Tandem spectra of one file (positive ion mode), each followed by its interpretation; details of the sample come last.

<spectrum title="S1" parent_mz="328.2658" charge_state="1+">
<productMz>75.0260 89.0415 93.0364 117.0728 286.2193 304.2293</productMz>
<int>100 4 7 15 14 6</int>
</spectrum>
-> C19H38NOS+ fits the precursor and fragments; [M+H]+ of C19H37NOS. Structure not assigned. Observed at 13.7 min.
Peak assignments: m/z 75.0260 C3H7S+; m/z 89.0415 C4H9S+; m/z 93.0364 C3H9OS+; m/z 117.0728 C6H13S+; m/z 286.2193 C16H32NOS+ loss of C3H6

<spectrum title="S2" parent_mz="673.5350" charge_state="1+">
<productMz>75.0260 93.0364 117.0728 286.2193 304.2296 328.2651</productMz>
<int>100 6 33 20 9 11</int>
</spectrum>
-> Unknown. Observed at 13.7 min.

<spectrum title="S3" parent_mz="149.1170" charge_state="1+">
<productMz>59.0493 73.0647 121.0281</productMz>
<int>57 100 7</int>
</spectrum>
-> Ion C7H17O3+, likely [M+H]+ of C7H16O3; structure open. Class: Organooxygen compounds. (p = 0.98). Observed at 13.1 min.
Ranked candidates for C7H16O3 [M+H]+: 1-(1-methoxypropan-2-yloxy)propan-2-ol, COCC(C)OCC(C)O 0.21; 2-(2-methoxypropoxy)propan-1-ol, COC(C)COC(C)CO 0.03; other 0.76
Peak assignments: m/z 59.0493 C3H7O+ loss of C4H10O2; m/z 73.0647 C4H9O+ loss of C3H8O2

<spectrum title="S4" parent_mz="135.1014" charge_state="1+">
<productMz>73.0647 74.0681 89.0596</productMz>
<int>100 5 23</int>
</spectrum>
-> The ion is C6H15O3+. Class: Organooxygen compounds. (p = 1.00). Observed at 13.8 min.
Peak assignments: m/z 73.0647 C4H9O+ loss of C2H6O2; m/z 89.0596 C4H9O2+ loss of C2H6O

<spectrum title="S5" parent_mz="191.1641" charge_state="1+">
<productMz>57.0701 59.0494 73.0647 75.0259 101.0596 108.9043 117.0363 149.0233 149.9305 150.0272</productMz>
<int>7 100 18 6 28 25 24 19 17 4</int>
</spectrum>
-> Ion C10H23O3+, likely [M+H]+ of C10H22O3; structure open. (p = 0.97). Observed at 12.6 min.
Ranked candidates for C10H22O3 [M+H]+: 1-(1-butoxypropan-2-yloxy)propan-2-ol, CCCCOCC(C)OCC(C)O 0.17; 3-(3-butoxypropoxy)propan-1-ol, CCCCOCCCOCCCO (in silico) 0.03; other 0.80
Peak assignments: m/z 57.0701 C4H9+; m/z 59.0494 C3H7O+; m/z 73.0647 C4H9O+; m/z 101.0596 C5H9O2+ loss of C5H14O

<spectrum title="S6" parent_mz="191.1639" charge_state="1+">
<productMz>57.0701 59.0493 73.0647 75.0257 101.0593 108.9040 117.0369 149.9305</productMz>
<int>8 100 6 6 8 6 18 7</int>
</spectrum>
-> Ion C10H23O3+, likely [M+H]+ of C10H22O3; structure open. (p = 0.96). Observed at 13.3 min.
Ranked candidates for C10H22O3 [M+H]+: 1-(1-butoxypropan-2-yloxy)propan-2-ol, CCCCOCC(C)OCC(C)O 0.17; 3-(3-butoxypropoxy)propan-1-ol, CCCCOCCCOCCCO (in silico) 0.03; other 0.80
Peak assignments: m/z 57.0701 C4H9+; m/z 59.0493 C3H7O+; m/z 73.0647 C4H9O+; m/z 101.0593 C5H9O2+ loss of C5H14O

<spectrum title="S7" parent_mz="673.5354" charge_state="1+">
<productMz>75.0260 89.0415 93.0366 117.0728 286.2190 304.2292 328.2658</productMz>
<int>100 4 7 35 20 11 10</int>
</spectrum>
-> No annotation. Observed at 13.0 min.

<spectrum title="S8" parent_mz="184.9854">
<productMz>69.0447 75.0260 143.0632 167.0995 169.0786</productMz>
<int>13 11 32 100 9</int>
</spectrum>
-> Unassigned. Observed at 13.2 min.

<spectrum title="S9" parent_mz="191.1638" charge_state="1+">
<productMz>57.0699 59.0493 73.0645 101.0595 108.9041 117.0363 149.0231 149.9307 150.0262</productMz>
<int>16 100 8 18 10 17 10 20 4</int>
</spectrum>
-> Ion C10H23O3+, likely [M+H]+ of C10H22O3; structure open. Class: Organooxygen compounds. (p = 0.97). Observed at 12.8 min.
Ranked candidates for C10H22O3 [M+H]+: 1-(1-butoxypropan-2-yloxy)propan-2-ol, CCCCOCC(C)OCC(C)O 0.17; 3-(3-butoxypropoxy)propan-1-ol, CCCCOCCCOCCCO (in silico) 0.03; other 0.80
Peak assignments: m/z 57.0699 C4H9+; m/z 59.0493 C3H7O+; m/z 73.0645 C4H9O+; m/z 101.0595 C5H9O2+ loss of C5H14O

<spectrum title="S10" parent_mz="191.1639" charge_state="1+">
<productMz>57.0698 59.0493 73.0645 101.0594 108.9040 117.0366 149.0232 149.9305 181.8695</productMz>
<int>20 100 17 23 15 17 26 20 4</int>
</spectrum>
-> Ion C10H23O3+, likely [M+H]+ of C10H22O3; structure open. Class: Organooxygen compounds. (p = 0.97). Observed at 12.4 min.
Ranked candidates for C10H22O3 [M+H]+: 1-(1-butoxypropan-2-yloxy)propan-2-ol, CCCCOCC(C)OCC(C)O 0.17; 3-(3-butoxypropoxy)propan-1-ol, CCCCOCCCOCCCO (in silico) 0.03; other 0.80
Peak assignments: m/z 57.0698 C4H9+; m/z 59.0493 C3H7O+; m/z 73.0645 C4H9O+; m/z 101.0594 C5H9O2+ loss of C5H14O

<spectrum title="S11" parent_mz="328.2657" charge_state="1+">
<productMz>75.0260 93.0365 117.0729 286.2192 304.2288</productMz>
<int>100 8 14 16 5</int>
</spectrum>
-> The ion is best explained as C19H38NOS+. Observed at 13.3 min.
Peak assignments: m/z 75.0260 C3H7S+; m/z 93.0365 C3H9OS+; m/z 117.0729 C6H13S+; m/z 286.2192 C16H32NOS+ loss of C3H6

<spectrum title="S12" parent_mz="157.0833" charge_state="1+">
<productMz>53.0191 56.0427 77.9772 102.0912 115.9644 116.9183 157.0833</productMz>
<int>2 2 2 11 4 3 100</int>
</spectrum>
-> Unassigned. Observed at 12.7 min.

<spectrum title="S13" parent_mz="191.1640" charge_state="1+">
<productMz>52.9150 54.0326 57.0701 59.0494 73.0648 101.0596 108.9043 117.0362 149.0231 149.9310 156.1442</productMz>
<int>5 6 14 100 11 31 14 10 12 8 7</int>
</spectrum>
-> Ion C10H23O3+, likely [M+H]+ of C10H22O3; structure open. Class: Organooxygen compounds. (p = 0.96). Observed at 13.7 min.
Ranked candidates for C10H22O3 [M+H]+: 1-(1-butoxypropan-2-yloxy)propan-2-ol, CCCCOCC(C)OCC(C)O 0.17; 3-(3-butoxypropoxy)propan-1-ol, CCCCOCCCOCCCO (in silico) 0.03; other 0.80
Peak assignments: m/z 57.0701 C4H9+; m/z 59.0494 C3H7O+; m/z 73.0648 C4H9O+; m/z 101.0596 C5H9O2+ loss of C5H14O

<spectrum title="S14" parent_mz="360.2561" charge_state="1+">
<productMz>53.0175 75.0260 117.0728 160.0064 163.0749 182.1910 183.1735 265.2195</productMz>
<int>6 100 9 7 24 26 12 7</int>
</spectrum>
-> Formula C19H37NO3S ([M+H]+), rings plus double bonds: 2. No structure assigned. Observed at 13.8 min.
Peak assignments: m/z 75.0260 C3H7S+; m/z 117.0728 C6H13S+; m/z 163.0749 C10H11O2+; m/z 182.1910 C12H24N+; m/z 183.1735 C12H23O+

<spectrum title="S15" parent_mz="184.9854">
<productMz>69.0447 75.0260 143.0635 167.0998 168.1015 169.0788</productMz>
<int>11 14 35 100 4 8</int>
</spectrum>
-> No confident match or formula. Observed at 13.6 min.

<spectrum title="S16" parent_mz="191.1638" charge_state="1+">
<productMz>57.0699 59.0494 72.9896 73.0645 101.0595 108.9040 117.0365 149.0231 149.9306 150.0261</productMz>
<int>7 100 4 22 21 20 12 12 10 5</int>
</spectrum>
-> Ion C10H23O3+, likely [M+H]+ of C10H22O3; structure open. (p = 0.97). Observed at 13.5 min.
Ranked candidates for C10H22O3 [M+H]+: 1-(1-butoxypropan-2-yloxy)propan-2-ol, CCCCOCC(C)OCC(C)O 0.17; 3-(3-butoxypropoxy)propan-1-ol, CCCCOCCCOCCCO (in silico) 0.03; other 0.80
Peak assignments: m/z 57.0699 C4H9+; m/z 59.0494 C3H7O+; m/z 73.0645 C4H9O+; m/z 101.0595 C5H9O2+ loss of C5H14O

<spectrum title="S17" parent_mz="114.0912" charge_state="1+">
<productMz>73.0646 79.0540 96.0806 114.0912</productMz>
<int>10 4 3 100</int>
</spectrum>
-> The ion is C6H12NO+. (p = 1.00). Observed at 13.6 min.
Peak assignments: m/z 73.0646 C4H9O+ loss of C2H3N; m/z 79.0540 C6H7+ loss of H2O + NH3; m/z 96.0806 C6H10N+ loss of H2O; m/z 114.0912 C6H12NO+ (precursor)

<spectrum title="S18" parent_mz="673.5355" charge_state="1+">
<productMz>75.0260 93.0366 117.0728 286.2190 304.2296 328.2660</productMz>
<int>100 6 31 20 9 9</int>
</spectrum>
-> No annotation. Observed at 13.5 min.

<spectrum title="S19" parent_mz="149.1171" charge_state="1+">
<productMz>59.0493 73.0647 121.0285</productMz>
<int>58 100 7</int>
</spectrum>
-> Ion C7H17O3+, likely [M+H]+ of C7H16O3; structure open. Class: Organooxygen compounds. (p = 0.98). Observed at 13.4 min.
Ranked candidates for C7H16O3 [M+H]+: 1-(1-methoxypropan-2-yloxy)propan-2-ol, COCC(C)OCC(C)O 0.21; 2-(2-methoxypropoxy)propan-1-ol, COC(C)COC(C)CO 0.03; other 0.76
Peak assignments: m/z 59.0493 C3H7O+ loss of C4H10O2; m/z 73.0647 C4H9O+ loss of C3H8O2

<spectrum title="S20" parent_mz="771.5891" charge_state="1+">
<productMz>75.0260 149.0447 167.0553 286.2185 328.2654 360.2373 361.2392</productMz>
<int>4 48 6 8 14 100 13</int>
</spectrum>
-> Not annotated. Observed at 12.9 min.

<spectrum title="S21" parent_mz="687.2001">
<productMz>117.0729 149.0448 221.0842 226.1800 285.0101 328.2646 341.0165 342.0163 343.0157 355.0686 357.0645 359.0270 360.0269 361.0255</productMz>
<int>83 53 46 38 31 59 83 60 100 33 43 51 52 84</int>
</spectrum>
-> No confident match or formula. Observed at 13.3 min.

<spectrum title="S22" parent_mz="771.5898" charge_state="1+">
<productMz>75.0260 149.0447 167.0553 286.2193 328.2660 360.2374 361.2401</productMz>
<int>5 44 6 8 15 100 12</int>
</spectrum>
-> Not annotated. Observed at 12.6 min.

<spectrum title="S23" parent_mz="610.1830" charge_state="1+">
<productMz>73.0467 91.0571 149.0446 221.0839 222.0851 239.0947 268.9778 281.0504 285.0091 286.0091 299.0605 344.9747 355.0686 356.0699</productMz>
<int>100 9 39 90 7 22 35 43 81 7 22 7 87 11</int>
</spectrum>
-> Not annotated. Observed at 13.2 min.

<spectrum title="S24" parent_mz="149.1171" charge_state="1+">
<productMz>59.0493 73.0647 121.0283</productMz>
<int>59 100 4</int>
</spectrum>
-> Ion C7H17O3+, likely [M+H]+ of C7H16O3; structure open. (p = 0.98). Observed at 13.2 min.
Ranked candidates for C7H16O3 [M+H]+: 1-(1-methoxypropan-2-yloxy)propan-2-ol, COCC(C)OCC(C)O 0.21; 2-(2-methoxypropoxy)propan-1-ol, COC(C)COC(C)CO 0.03; other 0.76
Peak assignments: m/z 59.0493 C3H7O+ loss of C4H10O2; m/z 73.0647 C4H9O+ loss of C3H8O2

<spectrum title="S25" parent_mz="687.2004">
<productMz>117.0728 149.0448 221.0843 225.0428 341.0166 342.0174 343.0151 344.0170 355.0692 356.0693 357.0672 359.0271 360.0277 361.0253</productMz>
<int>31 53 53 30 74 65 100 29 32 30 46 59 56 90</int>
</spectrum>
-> Unknown. Observed at 12.5 min.

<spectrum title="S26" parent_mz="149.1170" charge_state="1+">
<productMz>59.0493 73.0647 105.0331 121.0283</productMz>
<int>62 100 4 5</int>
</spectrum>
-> Ion C7H17O3+, likely [M+H]+ of C7H16O3; structure open. (p = 0.98). Observed at 12.9 min.
Ranked candidates for C7H16O3 [M+H]+: 1-(1-methoxypropan-2-yloxy)propan-2-ol, COCC(C)OCC(C)O 0.21; 2-(2-methoxypropoxy)propan-1-ol, COC(C)COC(C)CO 0.03; other 0.76
Peak assignments: m/z 59.0493 C3H7O+ loss of C4H10O2; m/z 73.0647 C4H9O+ loss of C3H8O2

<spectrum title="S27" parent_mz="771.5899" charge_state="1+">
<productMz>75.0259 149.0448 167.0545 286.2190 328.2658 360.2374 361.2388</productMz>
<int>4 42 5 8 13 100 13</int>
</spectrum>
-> Not annotated. Observed at 13.3 min.

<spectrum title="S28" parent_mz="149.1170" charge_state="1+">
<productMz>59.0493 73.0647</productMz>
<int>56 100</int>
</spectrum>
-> Ion C7H17O3+, likely [M+H]+ of C7H16O3; structure open. Class: Organooxygen compounds. (p = 0.97). Observed at 12.7 min.
Ranked candidates for C7H16O3 [M+H]+: 1-(1-methoxypropan-2-yloxy)propan-2-ol, COCC(C)OCC(C)O 0.21; 2-(2-methoxypropoxy)propan-1-ol, COC(C)COC(C)CO 0.03; other 0.76
Peak assignments: m/z 59.0493 C3H7O+ loss of C4H10O2; m/z 73.0647 C4H9O+ loss of C3H8O2

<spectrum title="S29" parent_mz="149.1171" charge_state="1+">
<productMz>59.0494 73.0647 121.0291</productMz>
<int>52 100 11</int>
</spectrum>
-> Ion C7H17O3+, likely [M+H]+ of C7H16O3; structure open. (p = 0.98). Observed at 12.5 min.
Ranked candidates for C7H16O3 [M+H]+: 1-(1-methoxypropan-2-yloxy)propan-2-ol, COCC(C)OCC(C)O 0.21; 2-(2-methoxypropoxy)propan-1-ol, COC(C)COC(C)CO 0.03; other 0.76
Peak assignments: m/z 59.0494 C3H7O+ loss of C4H10O2; m/z 73.0647 C4H9O+ loss of C3H8O2

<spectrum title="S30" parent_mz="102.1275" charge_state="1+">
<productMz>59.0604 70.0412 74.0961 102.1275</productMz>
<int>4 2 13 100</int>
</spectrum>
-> Ion C6H16N+, likely [M+H]+ of C6H15N; structure open. (p = 0.97). Observed at 13.0 min.
Ranked candidates for C6H15N [M+H]+: Triethylamine, CCN(CC)CC 0.30; hexylamine, CCCCCCN 0.04; other 0.66
Peak assignments: m/z 74.0961 C4H12N+ loss of C2H4; m/z 102.1275 C6H16N+ (precursor)

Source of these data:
Listed for the study as a whole: Aspergillaceae sp., Meruliaceae sp.
Mass spectrometer: Q Exactive Plus
Preparation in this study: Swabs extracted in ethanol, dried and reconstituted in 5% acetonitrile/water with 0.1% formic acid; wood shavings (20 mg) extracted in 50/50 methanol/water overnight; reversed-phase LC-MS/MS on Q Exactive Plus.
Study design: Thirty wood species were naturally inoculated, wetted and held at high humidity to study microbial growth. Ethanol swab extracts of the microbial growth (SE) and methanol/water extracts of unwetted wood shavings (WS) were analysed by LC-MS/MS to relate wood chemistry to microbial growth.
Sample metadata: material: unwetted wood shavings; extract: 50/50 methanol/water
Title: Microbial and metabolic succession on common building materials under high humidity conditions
Keywords: metabolomics, built environment, wood
Repository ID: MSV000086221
